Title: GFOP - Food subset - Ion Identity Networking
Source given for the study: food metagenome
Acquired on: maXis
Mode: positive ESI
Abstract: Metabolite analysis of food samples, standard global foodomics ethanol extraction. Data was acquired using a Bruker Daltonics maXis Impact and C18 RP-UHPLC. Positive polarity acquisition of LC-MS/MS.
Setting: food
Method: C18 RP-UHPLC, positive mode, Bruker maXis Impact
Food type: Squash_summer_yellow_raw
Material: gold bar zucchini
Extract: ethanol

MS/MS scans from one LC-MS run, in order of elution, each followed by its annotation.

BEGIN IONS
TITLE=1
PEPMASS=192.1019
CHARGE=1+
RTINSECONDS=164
106.064 6 C7H8N+
107.048 3
107.073 14 C7H9N+•
108.080 18 C7H10N+
132.081 3 C9H10N+
134.059 28 C8H8NO+
135.045 3
139.062 1
148.076 2
149.083 28 C9H11NO+•
150.091 49 C9H12NO+
151.096 2
174.089 5
181.073 2
192.102 100 C11H14NO2+ (precursor)
END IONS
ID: The ion is C11H14NO2+. Class: Pyridines and derivatives.

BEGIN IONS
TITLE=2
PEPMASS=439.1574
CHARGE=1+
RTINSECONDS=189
107.050 100 C7H7O+
108.052 10
129.030 3
171.062 66 C6H12NaO4+
172.066 5
185.043 16 C6H10NaO5+
203.053 4 C6H12NaO6+
208.996 5
219.018 3
227.006 2
237.028 3
277.023 3
295.033 8
309.093 7 C13H18NaO7+
333.114 8 C12H22NaO9+
383.066 3
439.157 23 C19H28NaO10+ (precursor)
END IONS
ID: C19H28NaO10+; most likely C19H28O10 as [M+Na]+. No structure assigned. Class: Organooxygen compounds.
Chance of each structure for C19H28O10 [M+Na]+: CCC(C)(O)C(O)C(=O)OCc1ccc(OC2OC(CO)C(O)C(O)C2O)cc1: 30%; CCC(O)(C(=O)OCc1ccc(OC2OC(CO)C(O)C(O)C2O)cc1)C(C)O (in silico): 3%; something else: 67%

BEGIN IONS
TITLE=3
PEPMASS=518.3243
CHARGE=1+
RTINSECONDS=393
86.097 3
104.107 20 C5H14NO+
125.000 6 C2H6O4P+
184.073 100 C5H15NO4P+
185.076 4
258.110 2
335.258 4
500.310 3
501.318 2
518.324 17 C26H49NO7P+ (precursor)
END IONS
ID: Lipid: LPC 18:3 (C26H48NO7P, [M+H]+). The chain is known only by its carbons and double bonds.

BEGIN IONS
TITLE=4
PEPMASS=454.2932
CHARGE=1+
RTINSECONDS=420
98.985 3
109.102 2
173.018 3
257.245 3
282.279 18 C18H36NO+
283.280 3
313.274 100 C19H37O3+
314.277 23
315.283 3
END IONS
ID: Level 3: LPE 16:0 | C21H44NO7P | [M+H]+.

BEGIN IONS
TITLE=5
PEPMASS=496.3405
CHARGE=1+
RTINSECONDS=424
104.107 26 C5H14NO+
125.002 6
164.960 6
184.073 100 C5H15NO4P+
185.074 9
200.984 12
218.994 32
257.009 15
313.274 8 C19H37O3+
317.182 19
335.189 29
336.193 7
425.177 7
471.181 12
478.329 6 C24H49NO6P+
481.207 7
494.565 18
496.339 22 C24H51NO7P+ (precursor)
END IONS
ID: [M+H]+ of LPC 16:0, C24H50NO7P (rule-based lipid annotation).

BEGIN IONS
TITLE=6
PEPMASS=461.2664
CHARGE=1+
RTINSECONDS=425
81.070 6 C6H9+
93.070 7 C7H9+
95.086 10 C7H11+
98.985 13 H4O4P+
107.086 6 C8H11+
109.101 7 C8H13+
121.101 6 C9H13+
123.118 4
127.015 14 C2H8O4P+
133.101 4
135.117 7
149.133 4 C11H17+
155.010 8 C3H8O5P+
183.041 8 C5H12O5P+
201.052 6 C5H14O6P+
261.221 6 C18H29O+
335.258 100 C21H35O3+
336.262 28
END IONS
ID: C23H42O7P+; most likely C23H41O7P as [M+H]+. No structure assigned. Class: Glycerophospholipids.
Chance of each structure for C23H41O7P [M+H]+: CCC=CCC=CCC=CCCCCCCCC(=O)OCC(O)COP(=O)(O)OCC: 44%; CCC=CCC=CCC=CCCCCCCCC(=O)OC(CO)COP(=O)(O)OCC (in silico): 4%; something else: 52%

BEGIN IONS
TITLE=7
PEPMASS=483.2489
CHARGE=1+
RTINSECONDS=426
81.070 8 C6H9+
105.070 5 C8H9+
107.085 6
109.104 7
121.100 8
133.102 5 C10H13+
148.997 100 C2H7NaO4P+
149.999 5
159.117 5 C12H15+
167.006 6
223.035 9 C5H13NaO6P+
313.276 10 C19H37O3+
335.258 88
336.259 21
357.240 8
375.249 5 C21H36NaO4+
471.186 6
483.249 42 C23H41NaO7P+ (precursor)
END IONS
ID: C23H41NaO7P+; most likely C23H41O7P as [M+Na]+. No structure assigned. Class: Glycerophospholipids.
Chance of each structure for C23H41O7P [M+Na]+: CCC=CCC=CCC=CCCCCCCCC(=O)OCC(O)COP(=O)(O)OCC: 43%; CCC=CCC=CCC=CCCCCCCCC(=O)OC(CO)COP(=O)(O)OCC (in silico): 3%; something else: 54%

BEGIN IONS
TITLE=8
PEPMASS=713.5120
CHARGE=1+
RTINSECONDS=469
137.133 7 C10H17+
261.223 11 C18H29O+
317.243 11
327.287 9
335.257 12 C21H35O3+
573.483 19
574.484 9
587.506 100 C38H67O4+
588.508 34
589.509 9
590.444 6
END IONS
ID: C40H74O8P+; most likely C40H73O8P as [M+H]+. No structure assigned. Class: Glycerophospholipids.
Chance of each structure for C40H73O8P [M+H]+: CCC=CCC=CCC=CCCCCCCCC(=O)OC(COC(=O)CCCCCCCCCCCCCCCC)COP(=O)(O)OCC: 30%; CCC=CCC=CCC=CCCCCCCCC(=O)OCC(COP(=O)(O)OCC)OC(=O)CCCCCCCCCCCCCCCC (in silico): 3%; something else: 67%

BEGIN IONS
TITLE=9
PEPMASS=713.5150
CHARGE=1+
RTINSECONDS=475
81.069 4
93.071 5 C7H9+
145.105 6
147.116 7 C11H15+
163.147 5
183.042 9 C5H12O5P+
317.247 5 C21H33O2+
327.289 13 C20H39O3+
573.491 18 C37H65O4+
574.486 8
587.501 100 C38H67O4+
588.507 47
589.509 6
590.528 4
END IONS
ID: C40H74O8P+; most likely C40H73O8P as [M+H]+. No structure assigned. Class: Glycerophospholipids.
Chance of each structure for C40H73O8P [M+H]+: CCC=CCC=CCC=CCCCCCCCC(=O)OC(COC(=O)CCCCCCCCCCCCCCCC)COP(=O)(O)OCC: 30%; CCC=CCC=CCC=CCCCCCCCC(=O)OCC(COP(=O)(O)OCC)OC(=O)CCCCCCCCCCCCCCCC (in silico): 3%; something else: 67%

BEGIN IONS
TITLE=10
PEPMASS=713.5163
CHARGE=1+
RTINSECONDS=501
109.102 6 C8H13+
121.102 4
123.119 3
135.118 4
147.121 3
183.039 9
239.234 3
243.212 3
261.220 8
327.292 9 C20H39O3+
335.257 3
573.487 11 C37H65O4+
574.495 9
575.485 2
587.507 100 C38H67O4+
588.506 41
589.517 9 C38H69O4+
711.436 4
END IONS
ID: C40H74O8P+; most likely C40H73O8P as [M+H]+. No structure assigned. Class: Glycerophospholipids.
Chance of each structure for C40H73O8P [M+H]+: CCC=CCC=CCC=CCCCCCCCC(=O)OC(COC(=O)CCCCCCCCCCCCCCCC)COP(=O)(O)OCC: 30%; CCC=CCC=CCC=CCCCCCCCC(=O)OCC(COP(=O)(O)OCC)OC(=O)CCCCCCCCCCCCCCCC (in silico): 3%; something else: 67%

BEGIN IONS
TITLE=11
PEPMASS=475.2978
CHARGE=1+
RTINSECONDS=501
251.047 73 C12H12O4P+
252.053 13
307.110 100 C16H20O4P+
308.073 4
308.113 19
363.173 99 C20H28O4P+
364.176 22
419.231 8
END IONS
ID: C28H44O4P+; most likely C28H43O4P as [M+H]+. No structure assigned. Class: Organic phosphoric acids and derivatives.
Chance of each structure for C28H43O4P [M+H]+: bis(2,4-ditert-butylphenyl) hydrogen phosphate, CC(C)(C)c1ccc(OP(=O)(O)Oc2ccc(C(C)(C)C)cc2C(C)(C)C)c(C(C)(C)C)c1: 30%; bis(2,6-ditert-butylphenyl) hydrogen phosphate, CC(C)(C)c1cccc(C(C)(C)C)c1OP(=O)(O)Oc1c(C(C)(C)C)cccc1C(C)(C)C: 7%; CC(C)(C)CC(C)(C)c1ccc(OP(=O)(O)Oc2ccc(C(C)(C)CC(C)(C)C)cc2)cc1: 4%; bis(3,5-ditert-butylphenyl) hydrogen phosphate, CC(C)(C)c1cc(OP(=O)(O)Oc2cc(C(C)(C)C)cc(C(C)(C)C)c2)cc(C(C)(C)C)c1: 3%; something else: 56%

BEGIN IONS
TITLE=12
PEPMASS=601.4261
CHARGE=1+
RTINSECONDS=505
107.086 35 C8H11+
119.086 55 C9H11+
121.101 52 C9H13+
131.085 32 C10H11+
133.101 61 C10H13+
145.101 64 C11H13+
157.101 53 C12H13+
159.117 41 C12H15+
165.092 74 C10H13O2+
167.106 55 C10H15O2+
171.117 57 C13H15+
183.117 34 C14H15+
185.132 50 C14H17+
197.134 31
203.144 55 C14H19O+
221.154 100 C14H21O2+
233.153 46 C15H21O2+
352.240 30 C24H32O2+•
END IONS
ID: The ion is C40H57O4+. Class: Prenol lipids.

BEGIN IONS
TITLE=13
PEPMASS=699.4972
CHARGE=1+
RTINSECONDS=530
95.085 5 C7H11+
109.101 5 C8H13+
123.116 5
135.118 5
183.044 24 C12H7O2+
239.239 11 C16H31O+
245.232 5
261.220 12 C18H29O+
263.236 10 C18H31O+
313.278 17
335.260 9 C21H35O3+
337.276 5 C21H37O3+
573.489 100 C37H65O4+
574.491 31
575.503 78 C37H67O4+
576.511 31 C37H68O4+•
577.514 13
697.484 7
END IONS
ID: [M+H]+ of C39H71O8P: CCC=CCC=CCC=CCCCCCCCC(=O)OC(COC(=O)CCCCCCCCCCCCCCC)COP(=O)(O)OCC, or an isomer much like it. Class: Glycerophospholipids.
Chance of each structure for C39H71O8P [M+H]+: CCC=CCC=CCC=CCCCCCCCC(=O)OC(COC(=O)CCCCCCCCCCCCCCC)COP(=O)(O)OCC: 32%; something else: 68%

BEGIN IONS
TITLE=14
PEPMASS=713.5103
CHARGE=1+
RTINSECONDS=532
95.087 5 C7H11+
121.101 6 C9H13+
123.117 4 C9H15+
135.117 5
183.042 9 C5H12O5P+
201.052 4
243.210 5 C18H27+
260.239 11
261.223 8 C18H29O+
317.249 4
327.288 9
335.260 8 C21H35O3+
573.489 15 C37H65O4+
574.492 6
587.508 100 C38H67O4+
588.510 46
589.515 11
711.435 4
END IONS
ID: C40H74O8P+; most likely C40H73O8P as [M+H]+. No structure assigned. Class: Glycerophospholipids.
Chance of each structure for C40H73O8P [M+H]+: CCC=CCC=CCC=CCCCCCCCC(=O)OC(COC(=O)CCCCCCCCCCCCCCCC)COP(=O)(O)OCC: 30%; CCC=CCC=CCC=CCCCCCCCC(=O)OCC(COP(=O)(O)OCC)OC(=O)CCCCCCCCCCCCCCCC (in silico): 3%; something else: 67%

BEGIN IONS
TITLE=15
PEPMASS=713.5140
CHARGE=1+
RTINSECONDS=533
109.100 3
121.103 3
135.119 4
159.120 3
183.043 5 C5H12O5P+
201.054 3
243.210 3
261.222 5 C18H29O+
317.247 5 C21H33O2+
327.290 13 C20H39O3+
328.290 4
335.263 6
573.491 18 C37H65O4+
574.490 4
587.505 100 C38H67O4+
588.507 43
589.509 10
711.432 4
END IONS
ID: C40H74O8P+; most likely C40H73O8P as [M+H]+. No structure assigned. Class: Glycerophospholipids.
Chance of each structure for C40H73O8P [M+H]+: CCC=CCC=CCC=CCCCCCCCC(=O)OC(COC(=O)CCCCCCCCCCCCCCCC)COP(=O)(O)OCC: 30%; CCC=CCC=CCC=CCCCCCCCC(=O)OCC(COP(=O)(O)OCC)OC(=O)CCCCCCCCCCCCCCCC (in silico): 3%; something else: 67%

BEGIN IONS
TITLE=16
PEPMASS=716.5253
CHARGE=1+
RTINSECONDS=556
109.101 6 C8H13+
121.102 3
123.115 4
183.043 4
239.239 5 C16H31O+
263.237 7 C18H31O+
306.279 4
313.274 3
327.287 4
337.271 4
573.491 8 C37H65O4+
575.505 100 C37H67O4+
576.508 44
577.514 9
587.504 34 C38H67O4+
588.509 17
589.511 3
595.473 3
END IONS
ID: Lipid: PE 34:2 (C39H74NO8P, [M+H]+). Only the total of carbons and double bonds is known.

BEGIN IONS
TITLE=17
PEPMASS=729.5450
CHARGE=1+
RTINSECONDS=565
95.087 5
123.116 4
183.044 16 C12H7O2+
184.075 15
201.056 4 C12H9O3+
263.235 6
265.252 5 C18H33O+
337.271 5
338.277 3
587.507 18 C38H67O4+
588.519 6
600.508 11
601.520 47 C39H69O4+
602.525 23
603.538 100 C39H71O4+
604.542 30
605.541 10
726.500 4
END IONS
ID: The ion is C41H78O8P+.

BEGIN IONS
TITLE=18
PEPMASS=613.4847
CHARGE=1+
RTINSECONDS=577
95.086 9 C7H11+
109.102 10 C8H13+
121.102 11 C9H13+
123.117 8 C9H15+
133.102 10 C10H13+
135.117 12
147.117 11 C11H15+
149.133 10 C11H17+
161.133 9 C12H17+
173.133 8 C13H17+
259.206 13 C18H27O+
261.222 21 C18H29O+
333.243 8 C21H33O3+
335.259 46 C21H35O3+
336.262 11
337.273 14 C21H37O3+
595.475 16 C39H63O4+
613.485 100 C39H65O5+ (precursor)
END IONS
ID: The ion is C39H65O5+. Class: Glycerolipids.

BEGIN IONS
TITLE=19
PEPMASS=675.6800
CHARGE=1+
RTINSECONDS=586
95.087 4
97.102 5 C7H13+
111.118 5 C8H15+
114.093 5
125.096 4
128.108 5 C7H14NO+
135.118 5
139.112 4
142.124 4
149.133 5 C11H17+
156.139 5 C9H18NO+
163.149 4
170.155 4
303.307 15 C22H39+
321.316 26 C22H41O+
322.319 6
338.344 100 C22H44NO+
339.346 30
END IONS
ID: The ion is C44H87N2O2+. Class: Fatty Acyls.

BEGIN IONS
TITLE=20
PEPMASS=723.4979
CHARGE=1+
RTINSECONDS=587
109.102 6 C8H13+
135.117 5
148.998 48
183.044 7 C12H7O2+
261.223 7 C18H29O+
263.236 8 C18H31O+
335.257 7 C21H35O3+
337.277 7
575.507 16 C37H67O4+
576.510 7
595.475 8 C39H63O4+
597.490 100
598.493 47
599.502 15 C39H67O4+
601.521 15 C39H69O4+
602.523 5
721.480 7
723.497 37 C41H72O8P+ (precursor)
END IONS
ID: C41H72O8P+; most likely C41H71O8P as [M+H]+. No structure assigned.
Chance of each structure for C41H71O8P [M+H]+: CCC=CCC=CCC=CCCCCCCCC(=O)OC(COC(=O)CCCCCCCC=CCC=CCCCCC)COP(=O)(O)OCC: 30%; something else: 70%

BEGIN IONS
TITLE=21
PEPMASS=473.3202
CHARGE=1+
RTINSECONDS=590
147.118 2
249.069 28
250.072 4
305.131 66 C17H22O3P+
306.134 12
361.194 100 C21H30O3P+
362.199 27
363.203 3
417.258 20 C25H38O3P+
418.257 7
473.327 3
END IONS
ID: C29H46O3P+; most likely C29H45O3P as [M+H]+. No structure assigned. Class: Benzene and substituted derivatives.
Chance of each structure for C29H45O3P [M+H]+: CC(C)(C)c1ccc(OP(C)(=O)Oc2ccc(C(C)(C)C)cc2C(C)(C)C)c(C(C)(C)C)c1: 25%; bis(2,4-ditert-butylphenyl) methyl phosphite, COP(Oc1ccc(C(C)(C)C)cc1C(C)(C)C)Oc1ccc(C(C)(C)C)cc1C(C)(C)C: 14%; Cc1cc(C(C)(C)C)c(OP(O)Oc2ccc(C(C)(C)C)cc2C(C)(C)C)c(C(C)(C)C)c1: 11%; something else: 50%

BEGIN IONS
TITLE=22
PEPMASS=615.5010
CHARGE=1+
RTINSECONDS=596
95.086 6 C7H11+
109.100 8 C8H13+
121.101 11 C9H13+
123.117 6 C9H15+
133.102 7 C10H13+
135.118 9
147.117 10 C11H15+
149.132 11 C11H17+
259.207 7 C18H27O+
261.223 21 C18H29O+
335.260 29 C21H35O3+
336.262 6
337.275 30 C21H37O3+
338.279 7
339.289 6 C21H39O3+
597.491 20 C39H65O4+
598.495 10
615.502 100 C39H67O5+ (precursor)
END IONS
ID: Ion formula probably C39H67O5+.

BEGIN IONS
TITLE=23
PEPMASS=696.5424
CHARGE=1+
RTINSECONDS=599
95.086 4
135.117 4
183.044 5 C12H7O2+
233.226 4
239.240 4
250.253 10 C17H32N+
262.254 100 C18H32N+
263.255 18
280.263 8 C18H34NO+
313.273 4
516.480 19 C34H62NO2+
517.484 8
518.495 7 C34H64NO2+
534.490 5 C34H64NO3+
573.492 18 C37H65O4+
574.490 4
575.506 45 C37H67O4+
696.542 8 C40H74NO8+ (precursor)
END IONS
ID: C40H74NO8+; most likely C40H73NO8 as [M+H]+. No structure assigned. Class: Sphingolipids.

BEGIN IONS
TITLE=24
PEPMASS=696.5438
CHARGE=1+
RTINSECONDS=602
233.227 3
245.227 4
250.253 8 C17H32N+
262.254 100 C18H32N+
263.257 19
272.260 5 C16H34NO2+
280.265 10 C18H34NO+
504.478 5 C33H62NO2+
516.480 19 C34H62NO2+
517.481 8
518.494 7 C34H64NO2+
519.504 3
534.492 6 C34H64NO3+
535.493 3
573.491 5 C37H65O4+
574.494 3
575.505 15 C37H67O4+
696.542 7 C40H74NO8+ (precursor)
END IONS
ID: C40H74NO8+; most likely C40H73NO8 as [M+H]+. No structure assigned. Class: Sphingolipids.

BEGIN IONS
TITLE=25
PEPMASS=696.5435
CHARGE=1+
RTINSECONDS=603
183.041 4
245.228 4 C18H29+
250.252 9 C17H32N+
262.254 100 C18H32N+
263.256 19
272.259 4 C16H34NO2+
280.263 10 C18H34NO+
281.267 3
313.276 4 C19H37O3+
504.481 4 C33H62NO2+
516.480 16 C34H62NO2+
517.484 9 C31H65O5+
518.496 9 C34H64NO2+
534.492 6 C34H64NO3+
573.490 15 C37H65O4+
574.492 5
575.506 41 C37H67O4+
696.546 7 C40H74NO8+ (precursor)
END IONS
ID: C40H74NO8+; most likely C40H73NO8 as [M+H]+. No structure assigned. Class: Sphingolipids.

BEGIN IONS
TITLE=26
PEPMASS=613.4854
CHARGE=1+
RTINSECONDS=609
109.101 7 C8H13+
121.102 7 C9H13+
123.118 7
133.100 7
135.117 11
147.117 8 C11H15+
149.133 9 C11H17+
173.133 7 C13H17+
259.206 11 C18H27O+
261.221 19 C18H29O+
333.245 8 C21H33O3+
335.260 33 C21H35O3+
336.262 7
337.274 13 C21H37O3+
521.438 7 C36H57O2+
595.475 18 C39H63O4+
596.477 7
613.485 100 C39H65O5+ (precursor)
END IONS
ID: The ion is C39H65O5+. Class: Glycerolipids.

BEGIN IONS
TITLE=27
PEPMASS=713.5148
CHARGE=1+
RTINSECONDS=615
95.086 4 C7H11+
109.103 5
121.102 7 C9H13+
135.119 7
155.011 5 C3H8O5P+
183.042 15 C5H12O5P+
261.221 10 C18H29O+
262.254 19
282.282 5
327.292 10
335.255 5
536.507 13
573.491 13 C37H65O4+
575.504 35 C37H67O4+
587.505 100 C38H67O4+
588.510 43
589.517 12 C38H69O4+
711.425 8
END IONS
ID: C40H74O8P+; most likely C40H73O8P as [M+H]+. No structure assigned. Class: Glycerophospholipids.
Chance of each structure for C40H73O8P [M+H]+: CCC=CCC=CCC=CCCCCCCCC(=O)OC(COC(=O)CCCCCCCCCCCCCCCC)COP(=O)(O)OCC: 30%; CCC=CCC=CCC=CCCCCCCCC(=O)OCC(COP(=O)(O)OCC)OC(=O)CCCCCCCCCCCCCCCC (in silico): 3%; something else: 67%

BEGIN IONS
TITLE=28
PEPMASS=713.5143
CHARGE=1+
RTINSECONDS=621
95.086 4
109.102 5 C8H13+
121.101 5 C9H13+
135.118 8
183.042 11 C5H12O5P+
243.214 3
261.221 13 C18H29O+
262.251 4
264.272 10
317.250 3
327.291 14 C20H39O3+
335.258 9 C21H35O3+
573.489 8 C37H65O4+
575.503 18 C37H67O4+
587.505 100 C38H67O4+
588.507 43
589.514 13
711.432 9
END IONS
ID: C40H74O8P+; most likely C40H73O8P as [M+H]+. No structure assigned. Class: Glycerophospholipids.
Chance of each structure for C40H73O8P [M+H]+: CCC=CCC=CCC=CCCCCCCCC(=O)OC(COC(=O)CCCCCCCCCCCCCCCC)COP(=O)(O)OCC: 30%; CCC=CCC=CCC=CCCCCCCCC(=O)OCC(COP(=O)(O)OCC)OC(=O)CCCCCCCCCCCCCCCC (in silico): 3%; something else: 67%

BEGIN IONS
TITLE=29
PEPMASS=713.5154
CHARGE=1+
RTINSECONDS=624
95.088 5
109.102 5
121.103 5
123.117 5 C9H15+
135.117 6
183.043 12 C5H12O5P+
261.225 8
262.254 4
317.245 4
327.293 12
335.263 4
518.504 3
573.491 10 C37H65O4+
575.507 16 C37H67O4+
587.504 100 C38H67O4+
588.510 49
589.509 13
711.430 9
END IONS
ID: C40H74O8P+; most likely C40H73O8P as [M+H]+. No structure assigned. Class: Glycerophospholipids.
Chance of each structure for C40H73O8P [M+H]+: CCC=CCC=CCC=CCCCCCCCC(=O)OC(COC(=O)CCCCCCCCCCCCCCCC)COP(=O)(O)OCC: 30%; CCC=CCC=CCC=CCCCCCCCC(=O)OCC(COP(=O)(O)OCC)OC(=O)CCCCCCCCCCCCCCCC (in silico): 3%; something else: 67%
